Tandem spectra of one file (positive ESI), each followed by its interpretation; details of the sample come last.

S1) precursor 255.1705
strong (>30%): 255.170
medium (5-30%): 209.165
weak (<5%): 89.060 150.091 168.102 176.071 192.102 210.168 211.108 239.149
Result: Ion formula C13H23N2O3+; adduct and structure open. Estimated probability 0.95. RT 2.1 min.
Peaks:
150.091 C9H12NO+
168.102 C9H14NO2+
192.102 C11H14NO2+
209.165 C12H21N2O+
211.108 C10H15N2O3+
255.170 C13H23N2O3+ (precursor)

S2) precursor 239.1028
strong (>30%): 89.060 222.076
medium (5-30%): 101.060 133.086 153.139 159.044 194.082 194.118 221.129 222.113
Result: Ion formula C11H15N2O4+; adduct and structure open. Estimated probability 0.97. RT 2.4 min.
Peaks:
89.060 C4H9O2+
101.060 C5H9O2+
159.044 C10H7O2+
194.082 C10H12NO3+
222.076 C11H12NO4+

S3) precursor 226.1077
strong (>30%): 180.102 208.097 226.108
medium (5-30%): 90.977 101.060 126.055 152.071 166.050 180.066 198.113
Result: C11H16NO4+; most likely C11H15NO4 as [M+H]+. No structure assigned. Estimated probability 0.91. RT 2.1 min.
Peaks:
101.060 C5H9O2+
126.055 C6H8NO2+
152.071 C8H10NO2+
166.050 C8H8NO3+
180.066 C9H10NO3+
180.102 C10H14NO2+
198.113 C10H16NO3+
208.097 C11H14NO3+
226.108 C11H16NO4+ (precursor)

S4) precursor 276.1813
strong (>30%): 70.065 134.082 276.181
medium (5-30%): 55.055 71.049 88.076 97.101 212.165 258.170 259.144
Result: C13H26NO5+; most likely C13H25NO5 as [M+H]+. No structure assigned. Estimated probability 0.97. RT 2.3 min.
Peaks:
55.055 C4H7+
70.065 C4H8N+
71.049 C4H7O+
88.076 C4H10NO+
97.101 C7H13+
134.082 C5H12NO3+
212.165 C12H22NO2+
258.170 C13H24NO4+
276.181 C13H26NO5+ (precursor)

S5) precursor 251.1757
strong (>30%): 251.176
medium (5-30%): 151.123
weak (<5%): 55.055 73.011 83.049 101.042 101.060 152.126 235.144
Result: Ion formula C14H23N2O2+; adduct and structure open. Estimated probability 0.98. RT 2.2 min.
Peaks:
55.055 C4H7+
83.049 C5H7O+
101.060 C5H9O2+
151.123 C9H15N2+
235.144 C13H19N2O2+
251.176 C14H23N2O2+ (precursor)

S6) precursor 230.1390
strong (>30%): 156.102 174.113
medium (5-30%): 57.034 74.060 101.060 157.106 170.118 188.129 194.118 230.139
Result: C11H20NO4+; most likely C11H19NO4 as [M+H]+. No structure assigned. Estimated probability 0.85. RT 2.2 min.
Peaks:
57.034 C3H5O+
74.060 C3H8NO+
101.060 C5H9O2+
156.102 C8H14NO2+
170.118 C9H16NO2+
174.113 C8H16NO3+
188.129 C9H18NO3+
194.118 C11H16NO2+
230.139 C11H20NO4+ (precursor)

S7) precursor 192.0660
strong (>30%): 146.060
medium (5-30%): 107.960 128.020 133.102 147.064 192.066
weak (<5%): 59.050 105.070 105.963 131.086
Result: C10H10NO3+; most likely C10H9NO3 as [M+H]+. No structure assigned. Class: Indoles and derivatives. Estimated probability 0.94. RT 2.4 min.
Peaks:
146.060 C9H8NO+
192.066 C10H10NO3+ (precursor)
Structure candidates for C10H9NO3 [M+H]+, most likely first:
5-hydroxyindole-3-acetic acid, O=C(O)Cc1c[nH]c2ccc(O)cc12 (0.48)
(2-oxo-2,3-dihydro-1H-indol-3-yl)acetic acid, O=C(O)CC1C(O)=Nc2ccccc21 (0.07)
other (0.45)

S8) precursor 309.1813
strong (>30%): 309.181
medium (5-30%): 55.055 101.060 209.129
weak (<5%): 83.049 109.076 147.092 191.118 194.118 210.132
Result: Ion formula probably C16H25N2O4+. Estimated probability 0.58. RT 2.4 min.
Peaks:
55.055 C4H7+
83.049 C5H7O+
101.060 C5H9O2+
109.076 C6H9N2+
147.092 C9H11N2+
194.118 C11H16NO2+
209.129 C11H17N2O2+
309.181 C16H25N2O4+ (precursor)

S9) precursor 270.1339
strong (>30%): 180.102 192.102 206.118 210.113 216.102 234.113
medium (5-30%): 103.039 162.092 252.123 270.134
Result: C13H20NO5+; most likely C13H19NO5 as [M+H]+. No structure assigned. Estimated probability 0.75. RT 2.2 min.
Peaks:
103.039 C4H7O3+
162.092 C10H12NO+
180.102 C10H14NO2+
192.102 C11H14NO2+
206.118 C12H16NO2+
210.113 C11H16NO3+
216.102 C13H14NO2+
234.113 C13H16NO3+
252.123 C13H18NO4+
270.134 C13H20NO5+ (precursor)

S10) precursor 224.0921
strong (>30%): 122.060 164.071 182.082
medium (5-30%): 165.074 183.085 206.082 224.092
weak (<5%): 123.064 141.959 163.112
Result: C11H14NO4+; most likely C11H13NO4 as [M+H]+. No structure assigned. Class: Phenylpropanoic acids. Estimated probability 0.99. RT 2.4 min.
Peaks:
122.060 C7H8NO+
164.071 C9H10NO2+
182.082 C9H12NO3+
206.082 C11H12NO3+
224.092 C11H14NO4+ (precursor)
Structure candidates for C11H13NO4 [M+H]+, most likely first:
3-(3-acetamido-4-hydroxyphenyl)propanoic acid, CC(=O)Nc1cc(CCC(=O)O)ccc1O (0.26)
other (0.74)

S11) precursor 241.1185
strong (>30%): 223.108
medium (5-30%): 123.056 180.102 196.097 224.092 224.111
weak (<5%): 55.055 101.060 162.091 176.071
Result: Ion formula C11H17N2O4+; adduct and structure open. Estimated probability 0.99. RT 2.1 min.
Peaks:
123.056 C6H7N2O+
180.102 C10H14NO2+
196.097 C10H14NO3+
223.108 C11H15N2O3+
224.092 C11H14NO4+

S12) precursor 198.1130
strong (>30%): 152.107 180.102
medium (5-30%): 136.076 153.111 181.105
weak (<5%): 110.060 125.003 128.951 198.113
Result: Ion formula probably C10H16NO3+. Estimated probability 0.81. RT 2.4 min.
Peaks:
136.076 C8H10NO+
152.107 C9H14NO+
180.102 C10H14NO2+
198.113 C10H16NO3+ (precursor)

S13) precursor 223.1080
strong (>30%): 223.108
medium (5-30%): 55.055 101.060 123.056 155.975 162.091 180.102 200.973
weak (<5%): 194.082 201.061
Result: Ion formula C11H15N2O3+; adduct and structure open. Estimated probability 0.95. RT 2.1 min.
Peaks:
55.055 C4H7+
101.060 C5H9O2+
123.056 C6H7N2O+
162.091 C10H12NO+
180.102 C10H14NO2+
194.082 C10H12NO3+
223.108 C11H15N2O3+ (precursor)

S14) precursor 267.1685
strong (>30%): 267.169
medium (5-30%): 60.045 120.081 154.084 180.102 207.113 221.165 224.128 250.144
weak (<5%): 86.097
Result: C12H24N2NaO3+; most likely C12H24N2O3 as [M+Na]+. No structure assigned. Class: Carboxylic acids and derivatives. Estimated probability 0.92. RT 2.3 min.
Peaks:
60.045 C2H6NO+
86.097 C5H12N+
120.081 C8H10N+
154.084 C6H13NNaO2+
180.102 C10H14NO2+
267.169 C12H24N2NaO3+ (precursor)
Structure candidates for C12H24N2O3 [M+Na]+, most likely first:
Leucylleucine, CC(C)CC(N)C(=O)NC(CC(C)C)C(=O)O (0.08)
H-Ile-Leu-OH, CCC(C)C(N)C(=O)NC(CC(C)C)C(=O)O (0.05)
Isoleucylisoleucine, CCC(C)C(N)C(=O)NC(C(=O)O)C(C)CC (0.05)
other (0.82)

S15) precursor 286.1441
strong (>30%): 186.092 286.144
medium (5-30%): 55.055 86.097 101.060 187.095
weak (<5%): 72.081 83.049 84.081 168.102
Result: Ion formula C17H20NO3+; adduct and structure open. Estimated probability 1.00. RT 2.3 min.
Peaks:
55.055 C4H7+
72.081 C4H10N+
83.049 C5H7O+
84.081 C5H10N+
86.097 C5H12N+
101.060 C5H9O2+
168.102 C9H14NO2+
186.092 C12H12NO+
286.144 C17H20NO3+ (precursor)

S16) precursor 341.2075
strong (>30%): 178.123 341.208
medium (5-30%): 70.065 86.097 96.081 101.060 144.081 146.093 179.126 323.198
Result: C17H29N2O5+; most likely C17H28N2O5 as [M+H]+. No structure assigned. Estimated probability 0.75. RT 2.0 min.
Peaks:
70.065 C4H8N+
86.097 C5H12N+
96.081 C6H10N+
101.060 C5H9O2+
144.081 C10H10N+
178.123 C11H16NO+
323.198 C17H27N2O4+
341.208 C17H29N2O5+ (precursor)
Structure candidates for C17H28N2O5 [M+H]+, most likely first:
Perindoprilat, CCCC(NC(C)C(=O)N1C(C(=O)O)CC2CCCCC21)C(=O)O (0.17)
other (0.83)

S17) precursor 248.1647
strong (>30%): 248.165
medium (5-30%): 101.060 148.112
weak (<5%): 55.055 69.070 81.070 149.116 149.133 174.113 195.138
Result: Ion formula C15H22NO2+; adduct and structure open. Estimated probability 0.99. RT 2.4 min.
Peaks:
55.055 C4H7+
69.070 C5H9+
81.070 C6H9+
101.060 C5H9O2+
148.112 C10H14N+
149.133 C11H17+
195.138 C12H19O2+
248.165 C15H22NO2+ (precursor)

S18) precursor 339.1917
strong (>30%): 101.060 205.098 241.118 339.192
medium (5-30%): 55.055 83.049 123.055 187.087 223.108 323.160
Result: Ion formula probably C17H27N2O5+. Estimated probability 0.85. RT 2.2 min.
Peaks:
55.055 C4H7+
83.049 C5H7O+
101.060 C5H9O2+
123.055 C6H7N2O+
205.098 C11H13N2O2+
223.108 C11H15N2O3+
241.118 C11H17N2O4+
323.160 C16H23N2O5+
339.192 C17H27N2O5+ (precursor)

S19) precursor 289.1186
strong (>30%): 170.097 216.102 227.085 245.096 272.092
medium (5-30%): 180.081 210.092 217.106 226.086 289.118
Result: C15H17N2O4+; most likely C15H16N2O4 as [M+H]+. No structure assigned. Estimated probability 0.98. RT 2.4 min.
Peaks:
170.097 C12H12N+
180.081 C13H10N+
210.092 C14H12NO+
216.102 C13H14NO2+
226.086 C14H12NO2+
272.092 C15H14NO4+
289.118 C15H17N2O4+ (precursor)
Structure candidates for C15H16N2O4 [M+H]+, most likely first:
O=C(O)CCC1NC(C(=O)O)Cc2c1[nH]c1ccccc21 (0.50)
O=C(O)CCC1(C(=O)O)NCCc2c1[nH]c1ccccc21 (0.05)
other (0.45)

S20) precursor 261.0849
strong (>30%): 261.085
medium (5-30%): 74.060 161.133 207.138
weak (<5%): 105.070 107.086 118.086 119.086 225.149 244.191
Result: Ion formula C11H14N2NaO4+; adduct and structure open. Another ion of the same compound would help confirm this. Estimated probability 0.94. RT 2.4 min.
Peaks:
74.060 C3H8NO+
105.070 C8H9+
107.086 C8H11+
118.086 C5H12NO2+
119.086 C9H11+
261.085 C11H14N2NaO4+ (precursor)

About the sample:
Organism or sample type: Homo sapiens
Instrument: Q Exactive
Study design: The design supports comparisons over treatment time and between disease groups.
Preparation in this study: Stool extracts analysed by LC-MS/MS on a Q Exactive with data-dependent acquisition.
Sample: material: feces; time: week 2; clinical group: inflammatory bowel disease
Dataset: Untargeted Metabolomics Samples UCSD
Accession: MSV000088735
